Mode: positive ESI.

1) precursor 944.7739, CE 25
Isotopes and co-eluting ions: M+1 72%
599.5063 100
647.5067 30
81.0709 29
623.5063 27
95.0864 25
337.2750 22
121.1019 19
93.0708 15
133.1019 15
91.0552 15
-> [M+NH4]+ of TG 58:10, C61H98O6 (rule-based lipid annotation). Eluted at 15.9 min.
Peaks: 81.0709: C6H9+ | 91.0552: C7H7+ | 93.0708: C7H9+ | 95.0864: C7H11+ | 121.1019: C9H13+ | 133.1019: C10H13+ | 599.5063: C39H67O4+ | 623.5063: C41H67O4+ | 647.5067: C43H67O4+

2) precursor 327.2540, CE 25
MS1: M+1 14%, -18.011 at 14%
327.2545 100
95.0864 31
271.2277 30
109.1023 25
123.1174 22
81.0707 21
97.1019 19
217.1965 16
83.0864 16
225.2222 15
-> The ion is C19H35O4+. (p = 0.97). Eluted at 16.0 min.
Peaks: 81.0707: C6H9+ | 83.0864: C6H11+ | 95.0864: C7H11+ | 97.1019: C7H13+ | 109.1023: C8H13+ | 123.1174: C9H15+ | 217.1965: C16H25+ | 225.2222: C15H29O+ | 327.2545: C19H35O4+ precursor

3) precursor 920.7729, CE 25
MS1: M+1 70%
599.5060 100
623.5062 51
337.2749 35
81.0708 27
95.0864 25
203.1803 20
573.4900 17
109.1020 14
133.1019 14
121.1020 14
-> triacylglycerol; TG 56:8; C59H98O6; [M+NH4]+. Eluted at 16.0 min.
Peaks: 81.0708: C6H9+ | 95.0864: C7H11+ | 109.1020: C8H13+ | 121.1020: C9H13+ | 133.1019: C10H13+ | 203.1803: C15H23+ | 599.5060: C39H67O4+ | 623.5062: C41H67O4+

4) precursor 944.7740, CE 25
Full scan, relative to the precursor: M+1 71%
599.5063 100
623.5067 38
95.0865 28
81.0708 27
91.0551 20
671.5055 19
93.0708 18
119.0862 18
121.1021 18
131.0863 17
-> triacylglycerol; TG 58:10; C61H98O6; [M+NH4]+. Eluted at 16.0 min.
Peaks: 81.0708: C6H9+ | 91.0551: C7H7+ | 93.0708: C7H9+ | 95.0865: C7H11+ | 119.0862: C9H11+ | 121.1021: C9H13+ | 131.0863: C10H11+ | 599.5063: C39H67O4+ | 623.5067: C41H67O4+

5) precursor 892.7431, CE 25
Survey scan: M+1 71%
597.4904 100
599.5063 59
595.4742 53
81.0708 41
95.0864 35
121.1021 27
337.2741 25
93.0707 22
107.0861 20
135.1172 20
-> [M+NH4]+ of TG 54:8, C57H94O6 (rule-based lipid annotation). Eluted at 15.5 min.
Peaks: 81.0708: C6H9+ | 93.0707: C7H9+ | 95.0864: C7H11+ | 107.0861: C8H11+ | 121.1021: C9H13+ | 135.1172: C10H15+ | 597.4904: C39H65O4+ | 599.5063: C39H67O4+

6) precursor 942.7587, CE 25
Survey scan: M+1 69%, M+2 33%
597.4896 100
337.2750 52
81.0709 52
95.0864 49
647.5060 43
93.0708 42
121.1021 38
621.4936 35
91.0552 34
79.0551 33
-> Level 3: TG 58:11 | C61H96O6 | [M+NH4]+. Eluted at 15.5 min.
Peaks: 79.0551: C6H7+ | 81.0709: C6H9+ | 91.0552: C7H7+ | 93.0708: C7H9+ | 95.0864: C7H11+ | 121.1021: C9H13+ | 621.4936: C41H65O4+

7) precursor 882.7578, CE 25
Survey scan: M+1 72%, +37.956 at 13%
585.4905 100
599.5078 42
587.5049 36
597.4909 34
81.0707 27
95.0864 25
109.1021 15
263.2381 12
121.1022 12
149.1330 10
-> [M+NH4]+ of TG 53:6, C56H96O6 (rule-based lipid annotation). Eluted at 16.0 min.
Peaks: 81.0707: C6H9+ | 95.0864: C7H11+ | 109.1021: C8H13+ | 121.1022: C9H13+ | 149.1330: C11H17+ | 263.2381: C18H31O+ | 585.4905: C38H65O4+ | 597.4909: C39H65O4+ | 599.5078: C39H67O4+

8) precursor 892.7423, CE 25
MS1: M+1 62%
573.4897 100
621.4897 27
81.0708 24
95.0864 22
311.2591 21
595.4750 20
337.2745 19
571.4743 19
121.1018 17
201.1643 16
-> Lipid: TG 54:8 (C57H94O6, [M+NH4]+). Sum composition; the individual chains are not resolved. Eluted at 15.7 min.
Peaks: 81.0708: C6H9+ | 95.0864: C7H11+ | 121.1018: C9H13+ | 595.4750: C39H63O4+

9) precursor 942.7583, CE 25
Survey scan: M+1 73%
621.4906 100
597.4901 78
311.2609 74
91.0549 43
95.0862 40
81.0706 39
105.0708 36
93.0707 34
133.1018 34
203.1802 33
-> [M+NH4]+ of TG 58:11, C61H96O6 (rule-based lipid annotation). Eluted at 15.7 min.
Peaks: 81.0706: C6H9+ | 91.0549: C7H7+ | 93.0707: C7H9+ | 95.0862: C7H11+ | 105.0708: C8H9+ | 133.1018: C10H13+ | 203.1802: C15H23+ | 311.2609: C19H35O3+ | 621.4906: C41H65O4+

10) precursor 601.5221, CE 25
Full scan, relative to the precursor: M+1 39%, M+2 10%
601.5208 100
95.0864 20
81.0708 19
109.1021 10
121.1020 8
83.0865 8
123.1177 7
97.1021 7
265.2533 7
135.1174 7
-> Likely formula C39H70O5 ([M+H-H2O]+, ion C39H69O4+). Class: Glycerolipids. (p = 0.95). Eluted at 15.8 min.
Peaks: 81.0708: C6H9+ | 83.0865: C6H11+ | 95.0864: C7H11+ | 97.1021: C7H13+ | 109.1021: C8H13+ | 121.1020: C9H13+ | 123.1177: C9H15+ | 135.1174: C10H15+ | 601.5208: C39H69O4+ precursor

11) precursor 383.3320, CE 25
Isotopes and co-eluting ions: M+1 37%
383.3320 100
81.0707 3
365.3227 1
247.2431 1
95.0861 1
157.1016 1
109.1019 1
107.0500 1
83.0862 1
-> The ion is C27H43O+. Class: Steroids and steroid derivatives. (p = 1.00). Eluted at 16.1 min.
Peaks: 81.0707: C6H9+ | 83.0862: C6H11+ | 95.0861: C7H11+ | 107.0500: C7H7O+ | 109.1019: C8H13+ | 157.1016: C12H13+ | 365.3227: C27H41+ (loss of H2O) | 383.3320: C27H43O+ precursor

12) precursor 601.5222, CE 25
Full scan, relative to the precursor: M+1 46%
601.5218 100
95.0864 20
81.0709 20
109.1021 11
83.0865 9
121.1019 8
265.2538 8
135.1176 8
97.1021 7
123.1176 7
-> The ion is C39H69O4+. (p = 1.00). Eluted at 16.1 min.
Peaks: 81.0709: C6H9+ | 83.0865: C6H11+ | 95.0864: C7H11+ | 97.1021: C7H13+ | 109.1021: C8H13+ | 121.1019: C9H13+ | 123.1176: C9H15+ | 135.1176: C10H15+ | 265.2538: C18H33O+ | 601.5218: C39H69O4+ precursor

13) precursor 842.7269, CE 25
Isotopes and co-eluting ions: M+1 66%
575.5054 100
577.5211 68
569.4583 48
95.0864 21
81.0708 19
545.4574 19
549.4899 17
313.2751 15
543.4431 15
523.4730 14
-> Lipid: TG 50:5 (C53H92O6, [M+NH4]+). Eluted at 16.1 min.
Peaks: 81.0708: C6H9+ | 95.0864: C7H11+ | 313.2751: C19H37O3+

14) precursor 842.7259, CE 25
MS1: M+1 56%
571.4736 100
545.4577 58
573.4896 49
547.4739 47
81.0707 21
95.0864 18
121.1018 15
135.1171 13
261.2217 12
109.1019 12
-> [M+NH4]+ of TG 50:5, C53H92O6 (rule-based lipid annotation). Only the total of carbons and double bonds is known. Eluted at 15.7 min.
Peaks: 81.0707: C6H9+ | 95.0864: C7H11+ | 109.1019: C8H13+ | 121.1018: C9H13+ | 135.1171: C10H15+

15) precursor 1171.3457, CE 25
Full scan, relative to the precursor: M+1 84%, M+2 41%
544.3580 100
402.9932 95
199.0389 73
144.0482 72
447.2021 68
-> Unassigned. Eluted at 15.6 min.

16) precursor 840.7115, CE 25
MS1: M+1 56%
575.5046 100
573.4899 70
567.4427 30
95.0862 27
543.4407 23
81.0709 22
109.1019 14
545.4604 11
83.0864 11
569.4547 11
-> Level 3: TG 50:6 | C53H90O6 | [M+NH4]+. Eluted at 15.6 min.
Peaks: 81.0709: C6H9+ | 83.0864: C6H11+ | 95.0862: C7H11+ | 109.1019: C8H13+ | 545.4604: C35H61O4+

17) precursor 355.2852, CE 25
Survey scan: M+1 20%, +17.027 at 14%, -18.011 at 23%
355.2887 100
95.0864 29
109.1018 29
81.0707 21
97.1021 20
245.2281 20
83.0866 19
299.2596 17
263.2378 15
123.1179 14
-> The ion is C21H39O4+. (p = 0.99). Eluted at 15.7 min.
Peaks: 81.0707: C6H9+ | 83.0866: C6H11+ | 95.0864: C7H11+ | 97.1021: C7H13+ | 109.1018: C8H13+ | 123.1179: C9H15+ | 245.2281: C18H29+ | 299.2596: C18H35O3+ (loss of C3H4O) | 355.2887: C21H39O4+ precursor

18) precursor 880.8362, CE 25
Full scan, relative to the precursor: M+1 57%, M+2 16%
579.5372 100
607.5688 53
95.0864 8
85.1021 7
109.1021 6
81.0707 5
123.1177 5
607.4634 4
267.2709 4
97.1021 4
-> Level 3: TG 52:0 | C55H106O6 | [M+NH4]+. Eluted at 15.4 min.
Peaks: 81.0707: C6H9+ | 85.1021: C6H13+ | 95.0864: C7H11+ | 97.1021: C7H13+ | 109.1021: C8H13+ | 123.1177: C9H15+ | 267.2709: C18H35O+ | 579.5372: C37H71O4+ | 607.5688: C39H75O4+

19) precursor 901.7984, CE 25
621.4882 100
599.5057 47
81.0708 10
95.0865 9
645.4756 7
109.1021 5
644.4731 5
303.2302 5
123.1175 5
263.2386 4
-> The ion is C56H105N2O6+. This ion alone may not settle the call. (p = 0.94). Eluted at 16.2 min.
Peaks: 81.0708: C6H9+ | 95.0865: C7H11+ | 109.1021: C8H13+ | 123.1175: C9H15+ | 263.2386: C18H31O+ | 303.2302: C15H31N2O4+ | 599.5057: C34H67N2O6+ | 621.4882: C36H65N2O6+

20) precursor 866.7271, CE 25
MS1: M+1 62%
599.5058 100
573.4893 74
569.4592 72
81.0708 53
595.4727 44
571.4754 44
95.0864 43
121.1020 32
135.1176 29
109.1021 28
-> triacylglycerol; TG 52:7; C55H92O6; [M+NH4]+. Eluted at 15.5 min.
Peaks: 81.0708: C6H9+ | 95.0864: C7H11+ | 109.1021: C8H13+ | 121.1020: C9H13+ | 135.1176: C10H15+ | 569.4592: C37H61O4+ | 571.4754: C37H63O4+

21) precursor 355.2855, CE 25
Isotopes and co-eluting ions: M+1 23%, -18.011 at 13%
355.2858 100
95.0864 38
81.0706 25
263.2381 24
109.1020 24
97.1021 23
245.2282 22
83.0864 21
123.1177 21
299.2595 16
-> The ion is C21H39O4+. (p = 0.99). Eluted at 15.9 min.
Peaks: 81.0706: C6H9+ | 83.0864: C6H11+ | 95.0864: C7H11+ | 97.1021: C7H13+ | 109.1020: C8H13+ | 123.1177: C9H15+ | 245.2282: C18H29+ | 263.2381: C18H31O+ (loss of C3H8O3) | 299.2595: C18H35O3+ (loss of C3H4O) | 355.2858: C21H39O4+ precursor

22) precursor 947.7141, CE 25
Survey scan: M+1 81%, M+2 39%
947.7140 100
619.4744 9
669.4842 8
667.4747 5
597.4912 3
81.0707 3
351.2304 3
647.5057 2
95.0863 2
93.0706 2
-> Ion formula probably C61H96NaO6+. Eluted at 15.5 min.
Peaks: 81.0707: C6H9+ | 93.0706: C7H9+ | 95.0863: C7H11+ | 619.4744: C39H64NaO4+ | 647.5057: C41H68NaO4+ | 667.4747: C43H64NaO4+ | 947.7140: C61H96NaO6+ precursor

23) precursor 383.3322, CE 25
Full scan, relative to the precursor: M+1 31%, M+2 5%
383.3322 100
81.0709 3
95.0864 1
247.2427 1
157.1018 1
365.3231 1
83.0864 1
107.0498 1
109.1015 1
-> The ion is C27H43O+. Class: Steroids and steroid derivatives. (p = 1.00). Eluted at 16.0 min.
Peaks: 81.0709: C6H9+ | 83.0864: C6H11+ | 95.0864: C7H11+ | 107.0498: C7H7O+ | 109.1015: C8H13+ | 157.1018: C12H13+ | 365.3231: C27H41+ (loss of H2O) | 383.3322: C27H43O+ precursor

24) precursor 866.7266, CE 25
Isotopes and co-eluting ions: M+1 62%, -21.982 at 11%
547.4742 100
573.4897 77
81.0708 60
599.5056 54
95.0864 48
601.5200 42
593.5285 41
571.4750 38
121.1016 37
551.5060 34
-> triacylglycerol; TG 52:7; C55H92O6; [M+NH4]+. Eluted at 15.6 min.
Peaks: 81.0708: C6H9+ | 95.0864: C7H11+ | 121.1016: C9H13+ | 551.5060: C35H67O4+ | 571.4750: C37H63O4+

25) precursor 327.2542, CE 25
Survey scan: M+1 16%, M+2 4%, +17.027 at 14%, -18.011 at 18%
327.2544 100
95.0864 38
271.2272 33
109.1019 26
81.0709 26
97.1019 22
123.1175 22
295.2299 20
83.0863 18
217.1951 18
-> The ion is C19H35O4+. (p = 0.97). Eluted at 15.5 min.
Peaks: 81.0709: C6H9+ | 83.0863: C6H11+ | 95.0864: C7H11+ | 97.1019: C7H13+ | 109.1019: C8H13+ | 123.1175: C9H15+ | 295.2299: C18H31O3+ (loss of CH4O) | 327.2544: C19H35O4+ precursor

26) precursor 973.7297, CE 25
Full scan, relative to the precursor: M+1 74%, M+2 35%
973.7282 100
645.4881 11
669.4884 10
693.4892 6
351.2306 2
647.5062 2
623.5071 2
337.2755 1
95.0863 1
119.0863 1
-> Likely formula C63H98O6 ([M+Na]+, ion C63H98NaO6+). (p = 0.93). Eluted at 15.7 min.
Peaks: 95.0863: C7H11+ | 119.0863: C9H11+ | 645.4881: C41H66NaO4+ | 669.4884: C43H66NaO4+ | 693.4892: C45H66NaO4+ | 973.7282: C63H98NaO6+ precursor

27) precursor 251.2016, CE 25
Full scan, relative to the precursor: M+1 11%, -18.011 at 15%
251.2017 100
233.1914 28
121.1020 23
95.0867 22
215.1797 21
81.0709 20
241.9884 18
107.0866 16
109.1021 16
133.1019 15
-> The ion is C16H27O2+. (p = 1.00). Eluted at 15.5 min.
Peaks: 81.0709: C6H9+ | 95.0867: C7H11+ | 107.0866: C8H11+ | 109.1021: C8H13+ | 121.1020: C9H13+ | 133.1019: C10H13+ | 233.1914: C16H25O+ (loss of H2O) | 251.2017: C16H27O2+ precursor

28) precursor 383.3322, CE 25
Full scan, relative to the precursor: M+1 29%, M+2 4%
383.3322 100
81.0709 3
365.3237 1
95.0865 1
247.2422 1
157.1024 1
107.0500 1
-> The ion is C27H43O+. Class: Steroids and steroid derivatives. (p = 1.00). Eluted at 15.9 min.
Peaks: 81.0709: C6H9+ | 95.0865: C7H11+ | 107.0500: C7H7O+ | 157.1024: C12H13+ | 365.3237: C27H41+ (loss of H2O) | 383.3322: C27H43O+ precursor

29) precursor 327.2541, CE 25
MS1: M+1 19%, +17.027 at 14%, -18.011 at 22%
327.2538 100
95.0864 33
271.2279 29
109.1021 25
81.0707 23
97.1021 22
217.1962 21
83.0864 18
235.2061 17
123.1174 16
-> The ion is C19H35O4+. (p = 0.97). Eluted at 15.6 min.
Peaks: 81.0707: C6H9+ | 83.0864: C6H11+ | 95.0864: C7H11+ | 97.1021: C7H13+ | 109.1021: C8H13+ | 123.1174: C9H15+ | 217.1962: C16H25+ | 327.2538: C19H35O4+ precursor

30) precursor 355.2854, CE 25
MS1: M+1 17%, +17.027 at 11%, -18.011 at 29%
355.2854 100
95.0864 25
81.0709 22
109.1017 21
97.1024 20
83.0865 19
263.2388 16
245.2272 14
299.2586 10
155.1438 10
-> The ion is C21H39O4+. (p = 1.00). Eluted at 15.6 min.
Peaks: 81.0709: C6H9+ | 83.0865: C6H11+ | 95.0864: C7H11+ | 97.1024: C7H13+ | 109.1017: C8H13+ | 155.1438: C10H19O+ | 263.2388: C18H31O+ (loss of C3H8O3) | 355.2854: C21H39O4+ precursor

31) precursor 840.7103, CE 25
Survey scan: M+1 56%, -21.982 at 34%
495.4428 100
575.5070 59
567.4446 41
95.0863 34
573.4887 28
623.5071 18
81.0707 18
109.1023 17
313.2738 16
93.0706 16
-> Level 3: TG 50:6 | C53H90O6 | [M+NH4]+. Only the total of carbons and double bonds is known. Eluted at 15.7 min.
Peaks: 81.0707: C6H9+ | 93.0706: C7H9+ | 95.0863: C7H11+ | 109.1023: C8H13+ | 567.4446: C37H59O4+ | 575.5070: C37H67O4+ | 623.5071: C41H67O4+

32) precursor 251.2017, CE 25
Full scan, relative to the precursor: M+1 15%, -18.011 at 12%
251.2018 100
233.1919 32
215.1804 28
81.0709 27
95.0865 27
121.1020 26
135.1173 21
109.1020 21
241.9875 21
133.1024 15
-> The ion is C16H27O2+. (p = 1.00). Eluted at 15.8 min.
Peaks: 81.0709: C6H9+ | 95.0865: C7H11+ | 109.1020: C8H13+ | 121.1020: C9H13+ | 133.1024: C10H13+ | 135.1173: C10H15+ | 215.1804: C16H23+ (loss of 2 H2O) | 233.1919: C16H25O+ (loss of H2O) | 251.2018: C16H27O2+ precursor

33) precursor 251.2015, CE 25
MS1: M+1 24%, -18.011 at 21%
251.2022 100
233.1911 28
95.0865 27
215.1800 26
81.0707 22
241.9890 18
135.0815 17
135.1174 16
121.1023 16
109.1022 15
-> The ion is C16H27O2+. (p = 1.00). Eluted at 15.6 min.
Peaks: 81.0707: C6H9+ | 95.0865: C7H11+ | 109.1022: C8H13+ | 121.1023: C9H13+ | 135.0815: C9H11O+ | 135.1174: C10H15+ | 233.1911: C16H25O+ (loss of H2O) | 251.2022: C16H27O2+ precursor

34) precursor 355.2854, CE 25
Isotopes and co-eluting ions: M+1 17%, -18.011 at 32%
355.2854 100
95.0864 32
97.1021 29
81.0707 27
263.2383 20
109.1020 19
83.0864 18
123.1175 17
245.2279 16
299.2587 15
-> The ion is C21H39O4+. (p = 0.99). Eluted at 15.5 min.
Peaks: 81.0707: C6H9+ | 83.0864: C6H11+ | 95.0864: C7H11+ | 97.1021: C7H13+ | 109.1020: C8H13+ | 123.1175: C9H15+ | 245.2279: C18H29+ | 263.2383: C18H31O+ (loss of C3H8O3) | 355.2854: C21H39O4+ precursor

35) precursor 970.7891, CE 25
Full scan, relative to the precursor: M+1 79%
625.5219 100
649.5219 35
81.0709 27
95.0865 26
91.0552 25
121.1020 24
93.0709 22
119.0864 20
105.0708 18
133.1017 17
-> Likely formula C63H100O6 ([M+NH4]+, ion C63H104NO6+). (p = 0.96). Eluted at 16.0 min.
Peaks: 81.0709: C6H9+ | 91.0552: C7H7+ | 93.0709: C7H9+ | 95.0865: C7H11+ | 105.0708: C8H9+ | 119.0864: C9H11+ | 121.1020: C9H13+ | 133.1017: C10H13+ | 625.5219: C41H69O4+ | 649.5219: C43H69O4+

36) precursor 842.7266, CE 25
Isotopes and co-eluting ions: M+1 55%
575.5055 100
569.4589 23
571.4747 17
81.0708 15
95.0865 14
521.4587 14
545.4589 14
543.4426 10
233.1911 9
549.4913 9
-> [M+NH4]+ of TG 50:5, C53H92O6 (rule-based lipid annotation). Eluted at 15.9 min.
Peaks: 81.0708: C6H9+ | 95.0865: C7H11+ | 233.1911: C16H25O+ | 521.4587: C33H61O4+ | 545.4589: C35H61O4+ | 549.4913: C35H65O4+ | 569.4589: C37H61O4+ | 571.4747: C37H63O4+

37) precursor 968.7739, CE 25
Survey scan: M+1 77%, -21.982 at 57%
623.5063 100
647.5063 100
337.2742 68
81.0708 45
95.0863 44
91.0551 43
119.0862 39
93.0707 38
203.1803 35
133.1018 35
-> triacylglycerol; TG 60:12; C63H98O6; [M+NH4]+. Eluted at 15.7 min.
Peaks: 81.0708: C6H9+ | 91.0551: C7H7+ | 93.0707: C7H9+ | 95.0863: C7H11+ | 119.0862: C9H11+ | 133.1018: C10H13+ | 203.1803: C15H23+ | 623.5063: C41H67O4+ | 647.5063: C43H67O4+

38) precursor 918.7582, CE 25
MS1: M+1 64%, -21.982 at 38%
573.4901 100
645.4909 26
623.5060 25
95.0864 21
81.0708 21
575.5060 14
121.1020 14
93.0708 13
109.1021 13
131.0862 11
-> triacylglycerol; TG 56:9; C59H96O6; [M+NH4]+. Only the total of carbons and double bonds is known. Eluted at 15.9 min.
Peaks: 81.0708: C6H9+ | 93.0708: C7H9+ | 95.0864: C7H11+ | 109.1021: C8H13+ | 121.1020: C9H13+ | 131.0862: C10H11+ | 575.5060: C37H67O4+ | 623.5060: C41H67O4+ | 645.4909: C43H65O4+

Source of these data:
Organism: Mus musculus
Instrument: Thermo Q Exactive Plus Orbitrap
This injection: method: positive mode, reversed phase C18; treatment: high-fat diet; genotype: LBP overexpression knock-in (LBP KI/KI); time: 16 weeks; material: liver; chromatography: Reversed phase; ACQUITY UPLC CSH C18 (100 x 2.1mm,1.7um)
Data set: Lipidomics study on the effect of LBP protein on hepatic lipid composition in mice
